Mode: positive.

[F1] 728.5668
83.0846|4.39, 91.0557|7.73, 93.0719|4.28, 107.0854|7.83 C8H11+, 108.0805|4.13 C7H10N+
119.0856|3.97, 121.0950|5.12, 122.0972|10.39 C8H12N+, 133.1014|6.89 C10H13+, 147.1171|6.27 C11H15+
149.1200|3.97, 161.1355|5.43, 219.2103|4.49 C16H27+, 233.2282|5.33 C17H29+, 259.2427|11.18 C19H31+
264.2662|6.11, 272.2580|13.48 C16H34NO2+, 276.2677|100.00 C19H34N+, 277.2699|30.59, 283.2663|6.16
294.2808|14.05 C19H36NO+, 311.2972|15.98 C20H39O2+, 339.3243|12.22, 350.3095|5.01, 368.3181|23.97 C22H42NO3+
518.4866|5.80, 530.4917|40.53, 531.4974|25.02 C32H67O5+, 532.4990|10.03, 533.5131|4.13
548.5049|47.09 C35H66NO3+, 549.5054|18.12, 710.5569|70.21 C41H76NO8+ (loss of H2O), 711.5640|37.65 C41H77NO8+•, 712.5803|7.31
725.5109|5.43
-> [M+H]+ of HexCer 35:2;O3, C41H77NO9. Observed at 7.6 min.

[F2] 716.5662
77.0385|3.30, 79.0537|4.74 C6H7+, 81.0708|10.36 C6H9+, 87.0461|4.84, 91.0558|3.25
93.0713|3.56, 95.0859|9.69 C7H11+, 111.1186|4.48, 117.0899|6.65, 119.0905|2.83
121.1021|12.88 C9H13+, 135.1153|7.26, 149.1357|6.59, 159.1401|2.94, 165.1677|3.61
205.2001|2.89, 247.2437|3.14, 252.2675|3.20, 264.2694|27.29 C18H34N+, 265.2716|4.43
272.2577|10.87 C16H34NO2+, 278.2460|3.71, 282.2793|35.96 C18H36NO+, 283.2655|16.64 C18H35O2+, 284.2740|5.20
300.2961|4.90, 488.4807|3.20, 518.4916|5.72 C34H64NO2+, 519.4966|5.41 C38H63+, 536.5063|68.46 C34H66NO3+
537.5098|21.23, 554.5154|100.00 C34H68NO4+, 555.5195|32.67, 556.5382|10.77, 601.4453|2.78
661.4537|3.86
-> C40H78NO9+; most likely C40H77NO9 as [M+H]+. No structure assigned. Likely class: Sphingolipids. Observed at 7.6 min.

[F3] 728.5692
81.0710|5.79 C6H9+, 91.0541|4.20 C7H7+, 93.0720|5.39, 105.0699|5.05 C8H9+, 117.0948|4.25
121.1033|6.92, 133.1035|11.00, 161.1322|6.07 C12H17+, 162.1294|4.25, 219.2081|5.84
247.2416|4.54 C18H31+, 254.2480|4.71 C16H32NO+, 259.2423|14.29 C19H31+, 260.2490|7.09, 264.2672|6.52
272.2589|12.93 C16H34NO2+, 276.2684|100.00 C19H34N+, 277.2685|23.19, 283.2622|7.54 C18H35O2+, 294.2826|10.21
295.2835|4.99, 311.2907|10.15, 339.3211|8.00, 340.3309|4.76, 368.3181|12.76 C22H42NO3+
518.4969|5.22 C34H64NO2+, 519.5001|9.64, 530.4972|56.74 C35H64NO2+, 531.4974|16.61 C32H67O5+, 532.4994|7.71
548.5037|65.82 C35H66NO3+, 549.5104|17.81, 710.5598|63.72 C41H76NO8+ (loss of H2O), 711.5632|30.47, 712.5850|8.34
726.5695|7.49
-> [M+H]+ of HexCer 35:2;O3, C41H77NO9. Observed at 7.6 min.

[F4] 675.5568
81.0706|2.14, 95.0873|2.16, 121.1025|2.41, 133.1013|3.15, 135.1191|3.63
147.1160|3.10, 149.1323|3.52, 161.1340|2.62, 163.1469|2.80, 195.1384|3.74
201.1644|3.51, 215.1800|3.56, 221.1552|2.02, 247.1688|3.72, 247.2428|2.65
265.2530|5.49 C18H33O+, 283.2641|20.21 C18H35O2+, 284.2668|4.40, 299.2594|5.80 C18H35O3+, 311.2751|2.22
321.2534|2.28, 339.2680|9.24 C24H35O+, 340.2715|3.09, 357.2792|100.00 C24H37O2+, 358.2826|23.68
359.2852|2.45, 375.2870|2.42
-> Ion formula C42H75O6+; adduct and structure open. Likely class: Steroids and steroid derivatives. Observed at 7.9 min.

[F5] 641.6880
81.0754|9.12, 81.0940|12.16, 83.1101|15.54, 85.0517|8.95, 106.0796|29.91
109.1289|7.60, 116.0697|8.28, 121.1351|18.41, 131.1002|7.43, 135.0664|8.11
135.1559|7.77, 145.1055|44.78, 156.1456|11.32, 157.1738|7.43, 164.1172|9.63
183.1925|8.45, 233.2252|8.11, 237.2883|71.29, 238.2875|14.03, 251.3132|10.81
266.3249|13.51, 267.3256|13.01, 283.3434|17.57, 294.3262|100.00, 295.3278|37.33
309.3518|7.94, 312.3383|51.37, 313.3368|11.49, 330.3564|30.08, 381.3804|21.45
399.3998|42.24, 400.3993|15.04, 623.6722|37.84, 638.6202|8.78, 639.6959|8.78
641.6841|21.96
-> Unknown. Observed at 8.2 min.

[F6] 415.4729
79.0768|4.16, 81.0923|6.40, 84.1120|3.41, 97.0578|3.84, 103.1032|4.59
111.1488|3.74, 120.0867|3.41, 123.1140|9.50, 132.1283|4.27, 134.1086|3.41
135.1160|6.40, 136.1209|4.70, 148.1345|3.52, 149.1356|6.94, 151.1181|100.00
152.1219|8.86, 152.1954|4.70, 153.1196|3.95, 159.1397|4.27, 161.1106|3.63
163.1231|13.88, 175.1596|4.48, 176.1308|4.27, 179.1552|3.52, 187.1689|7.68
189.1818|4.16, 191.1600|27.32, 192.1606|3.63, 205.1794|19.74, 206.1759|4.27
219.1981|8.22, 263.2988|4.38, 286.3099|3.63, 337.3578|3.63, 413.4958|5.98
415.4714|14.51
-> Unknown. Observed at 8.2 min.

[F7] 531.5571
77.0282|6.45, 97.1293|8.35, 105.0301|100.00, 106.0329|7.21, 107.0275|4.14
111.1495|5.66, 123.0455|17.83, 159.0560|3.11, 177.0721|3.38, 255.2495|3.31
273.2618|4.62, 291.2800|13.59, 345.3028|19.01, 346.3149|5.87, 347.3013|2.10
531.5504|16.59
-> Not annotated. Observed at 8.3 min.

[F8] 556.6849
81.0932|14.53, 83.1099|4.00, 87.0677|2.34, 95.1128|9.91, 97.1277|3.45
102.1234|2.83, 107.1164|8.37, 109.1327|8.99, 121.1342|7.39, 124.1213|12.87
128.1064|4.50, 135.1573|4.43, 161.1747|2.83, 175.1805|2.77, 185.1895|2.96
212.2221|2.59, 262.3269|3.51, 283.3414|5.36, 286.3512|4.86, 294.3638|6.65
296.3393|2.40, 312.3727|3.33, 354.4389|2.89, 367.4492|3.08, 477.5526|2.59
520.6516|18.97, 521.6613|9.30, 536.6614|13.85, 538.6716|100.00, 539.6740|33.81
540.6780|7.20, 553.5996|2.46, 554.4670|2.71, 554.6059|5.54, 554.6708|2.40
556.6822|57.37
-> Not annotated. Observed at 8.3 min.

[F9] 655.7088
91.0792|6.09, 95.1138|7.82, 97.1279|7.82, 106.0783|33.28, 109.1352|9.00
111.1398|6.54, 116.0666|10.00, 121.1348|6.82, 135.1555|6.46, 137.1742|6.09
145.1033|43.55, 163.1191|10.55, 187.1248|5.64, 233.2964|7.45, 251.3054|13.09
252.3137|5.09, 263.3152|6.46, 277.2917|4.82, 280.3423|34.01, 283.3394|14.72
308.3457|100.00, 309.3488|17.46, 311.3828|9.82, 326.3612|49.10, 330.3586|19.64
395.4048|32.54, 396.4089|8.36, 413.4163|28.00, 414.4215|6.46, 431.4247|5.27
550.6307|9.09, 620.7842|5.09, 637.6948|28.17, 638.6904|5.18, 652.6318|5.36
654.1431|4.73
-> Not annotated. Observed at 8.3 min.

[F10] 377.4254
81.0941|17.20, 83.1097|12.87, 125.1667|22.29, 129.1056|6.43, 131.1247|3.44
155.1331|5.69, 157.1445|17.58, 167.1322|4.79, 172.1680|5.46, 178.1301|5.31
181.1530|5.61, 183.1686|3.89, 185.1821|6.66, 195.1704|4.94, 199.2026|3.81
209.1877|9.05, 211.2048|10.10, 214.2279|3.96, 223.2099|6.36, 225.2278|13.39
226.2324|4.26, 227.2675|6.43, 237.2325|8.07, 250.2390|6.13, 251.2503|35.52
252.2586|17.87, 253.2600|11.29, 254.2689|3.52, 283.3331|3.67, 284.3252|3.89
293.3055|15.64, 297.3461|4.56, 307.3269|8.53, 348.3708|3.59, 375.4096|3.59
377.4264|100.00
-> No confident match or formula. Observed at 8.4 min.

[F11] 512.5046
81.0710|4.62 C6H9+, 95.0863|8.51 C7H11+, 97.1017|2.06, 109.0998|2.80, 226.2561|2.22
236.2334|2.37, 240.2730|9.28, 242.2481|24.66 C15H32NO+, 243.2521|7.06, 252.2688|20.07 C17H34N+
253.2737|3.92, 270.2793|44.68 C17H36NO+, 271.2829|5.91, 288.2900|10.55 C17H38NO2+, 476.4858|6.67 C32H62NO+ (loss of 2 H2O)
492.4727|2.20, 494.4192|2.10, 494.4929|100.00 C32H64NO2+ (loss of H2O), 495.4973|27.05, 496.5001|4.76
512.5048|24.76 C32H66NO3+ precursor
-> C32H66NO3+; most likely C32H65NO3 as [M+H]+. No structure assigned. Likely class: Sphingolipids. Observed at 8.5 min.

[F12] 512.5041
81.0712|3.67, 109.1015|2.31, 240.2713|5.11, 242.2482|14.40 C15H32NO+, 243.2552|2.26
252.2682|15.95 C17H34N+, 253.2740|2.38, 270.2799|35.18 C17H36NO+, 271.2816|4.20, 288.2907|16.94 C17H38NO2+
476.4840|6.08 C32H62NO+ (loss of 2 H2O), 477.4843|2.24, 494.4932|100.00 C32H64NO2+ (loss of H2O), 495.4978|29.35, 496.4991|4.75
512.5020|33.94 C32H66NO3+ precursor
-> C32H66NO3+; most likely C32H65NO3 as [M+H]+. No structure assigned. Likely class: Sphingolipids. Observed at 8.5 min.

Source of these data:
Organism: Homo sapiens
Acquired on: maXis
Study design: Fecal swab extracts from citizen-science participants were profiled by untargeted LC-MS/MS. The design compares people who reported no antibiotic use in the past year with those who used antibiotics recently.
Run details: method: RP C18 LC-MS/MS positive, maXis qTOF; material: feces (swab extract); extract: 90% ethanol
Study: AMG 500 antibiotics 09222016
